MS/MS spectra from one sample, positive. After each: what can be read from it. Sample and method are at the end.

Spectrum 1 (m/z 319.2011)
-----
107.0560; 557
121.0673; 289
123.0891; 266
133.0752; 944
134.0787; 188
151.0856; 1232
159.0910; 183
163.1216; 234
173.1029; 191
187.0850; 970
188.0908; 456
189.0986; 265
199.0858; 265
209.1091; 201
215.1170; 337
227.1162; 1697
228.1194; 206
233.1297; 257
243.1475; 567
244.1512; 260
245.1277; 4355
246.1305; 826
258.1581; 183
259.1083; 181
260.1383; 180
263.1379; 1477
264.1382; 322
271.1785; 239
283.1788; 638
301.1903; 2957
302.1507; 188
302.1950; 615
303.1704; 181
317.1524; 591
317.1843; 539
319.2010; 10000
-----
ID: Ion C18H27N2O3+, likely [M+H]+ of C18H26N2O3; structure open. Confidence 0.95. Retention time: 179 s.

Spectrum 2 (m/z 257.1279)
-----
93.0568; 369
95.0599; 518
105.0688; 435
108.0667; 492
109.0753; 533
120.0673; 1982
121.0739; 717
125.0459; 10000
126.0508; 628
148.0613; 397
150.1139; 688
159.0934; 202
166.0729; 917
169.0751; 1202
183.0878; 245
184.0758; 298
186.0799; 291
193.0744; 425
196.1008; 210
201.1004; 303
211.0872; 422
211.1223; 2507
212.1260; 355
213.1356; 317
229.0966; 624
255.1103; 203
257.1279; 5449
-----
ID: Composition C15H17N2O2+; not identified further. Confidence 0.95. Retention time: 180 s.

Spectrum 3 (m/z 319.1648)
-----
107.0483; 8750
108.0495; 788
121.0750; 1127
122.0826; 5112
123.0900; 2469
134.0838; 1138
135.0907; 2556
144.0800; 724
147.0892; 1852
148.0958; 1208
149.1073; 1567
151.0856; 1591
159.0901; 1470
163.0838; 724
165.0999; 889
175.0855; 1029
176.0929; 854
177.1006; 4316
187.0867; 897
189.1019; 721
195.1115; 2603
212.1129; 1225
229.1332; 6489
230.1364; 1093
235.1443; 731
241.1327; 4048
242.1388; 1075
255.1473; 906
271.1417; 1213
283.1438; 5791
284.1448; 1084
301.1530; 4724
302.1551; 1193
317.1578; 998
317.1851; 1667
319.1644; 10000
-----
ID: Ion C17H23N2O4+, likely [M+H]+ of C17H22N2O4; structure open. Confidence 0.97. Retention time: 188 s.

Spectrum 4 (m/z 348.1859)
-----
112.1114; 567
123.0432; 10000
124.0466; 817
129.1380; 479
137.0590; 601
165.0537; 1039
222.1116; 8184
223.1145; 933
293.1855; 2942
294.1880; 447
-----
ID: No confident match or formula. Retention time: 192 s.

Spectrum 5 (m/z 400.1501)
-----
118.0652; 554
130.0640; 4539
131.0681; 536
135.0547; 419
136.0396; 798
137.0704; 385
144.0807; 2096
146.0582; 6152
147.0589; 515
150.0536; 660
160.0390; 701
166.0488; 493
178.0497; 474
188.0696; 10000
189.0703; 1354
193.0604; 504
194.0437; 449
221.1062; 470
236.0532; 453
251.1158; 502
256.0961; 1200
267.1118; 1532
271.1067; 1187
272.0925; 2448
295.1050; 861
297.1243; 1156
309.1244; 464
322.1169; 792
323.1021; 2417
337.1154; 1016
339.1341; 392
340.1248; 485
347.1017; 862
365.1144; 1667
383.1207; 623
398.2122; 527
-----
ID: Ion C20H22N3O6+, likely [M+H]+ of C20H21N3O6; structure open. Confidence 0.92. Retention time: 200 s.

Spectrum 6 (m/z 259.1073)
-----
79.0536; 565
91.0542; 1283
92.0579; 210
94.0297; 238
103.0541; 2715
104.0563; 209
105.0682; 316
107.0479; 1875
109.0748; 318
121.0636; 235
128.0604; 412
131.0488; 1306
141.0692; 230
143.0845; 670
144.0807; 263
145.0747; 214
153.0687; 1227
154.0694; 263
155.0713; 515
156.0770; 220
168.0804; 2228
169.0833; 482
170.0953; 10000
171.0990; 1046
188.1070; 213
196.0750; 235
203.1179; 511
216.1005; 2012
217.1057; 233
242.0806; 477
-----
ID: Ion C14H15N2O3+, likely [M+H]+ of C14H14N2O3; structure open. Confidence 0.99. Retention time: 211 s.
Structure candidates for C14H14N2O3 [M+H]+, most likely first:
- NC(=O)c1cccn1C(Cc1ccccc1)C(=O)O (in silico): 0.09
- NC(=O)c1ccn(C(Cc2ccccc2)C(=O)O)c1 (in silico): 0.08
- other: 0.83

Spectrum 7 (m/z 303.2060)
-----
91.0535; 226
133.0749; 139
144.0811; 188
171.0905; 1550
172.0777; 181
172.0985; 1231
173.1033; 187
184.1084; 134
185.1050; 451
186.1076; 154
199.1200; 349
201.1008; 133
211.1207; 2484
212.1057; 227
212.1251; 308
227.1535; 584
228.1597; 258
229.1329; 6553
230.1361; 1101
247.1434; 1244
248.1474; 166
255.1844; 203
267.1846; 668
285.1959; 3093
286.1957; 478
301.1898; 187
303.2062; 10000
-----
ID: Ion C18H27N2O2+, likely [M+H]+ of C18H26N2O2; structure open. Confidence 0.96. Retention time: 212 s.

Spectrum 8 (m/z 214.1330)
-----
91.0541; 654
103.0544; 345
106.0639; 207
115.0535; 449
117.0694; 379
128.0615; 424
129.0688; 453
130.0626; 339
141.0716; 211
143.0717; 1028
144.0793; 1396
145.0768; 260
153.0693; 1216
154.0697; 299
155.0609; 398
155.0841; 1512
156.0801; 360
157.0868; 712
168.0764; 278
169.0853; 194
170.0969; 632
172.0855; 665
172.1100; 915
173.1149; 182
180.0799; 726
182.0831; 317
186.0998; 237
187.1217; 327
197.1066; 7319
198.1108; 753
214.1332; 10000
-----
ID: Ion C13H16N3+, likely [M+H]+ of C13H15N3; structure open. Confidence 0.99. Retention time: 213 s.

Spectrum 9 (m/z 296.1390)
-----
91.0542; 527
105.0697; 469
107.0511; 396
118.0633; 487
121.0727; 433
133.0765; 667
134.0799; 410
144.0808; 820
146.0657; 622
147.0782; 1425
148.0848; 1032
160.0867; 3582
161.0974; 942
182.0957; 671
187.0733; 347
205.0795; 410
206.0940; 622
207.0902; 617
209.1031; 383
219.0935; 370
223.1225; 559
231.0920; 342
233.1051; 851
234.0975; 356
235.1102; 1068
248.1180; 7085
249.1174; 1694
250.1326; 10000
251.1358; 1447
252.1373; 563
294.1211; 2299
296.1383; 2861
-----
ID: Ion C17H18N3O2+, likely [M+H]+ of C17H17N3O2; structure open. Confidence 0.75. Retention time: 223 s.

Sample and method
Species: Solanum tuberosum
Acquired on: maXis
Study design: Metabolite profiling of potato samples, probably covering several varieties or preparations with three replicates each. The runs include blanks and standard mixes.
Preparation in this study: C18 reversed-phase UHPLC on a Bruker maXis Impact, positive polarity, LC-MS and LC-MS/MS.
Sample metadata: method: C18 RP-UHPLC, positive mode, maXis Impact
Title: Food potato 2018
MassIVE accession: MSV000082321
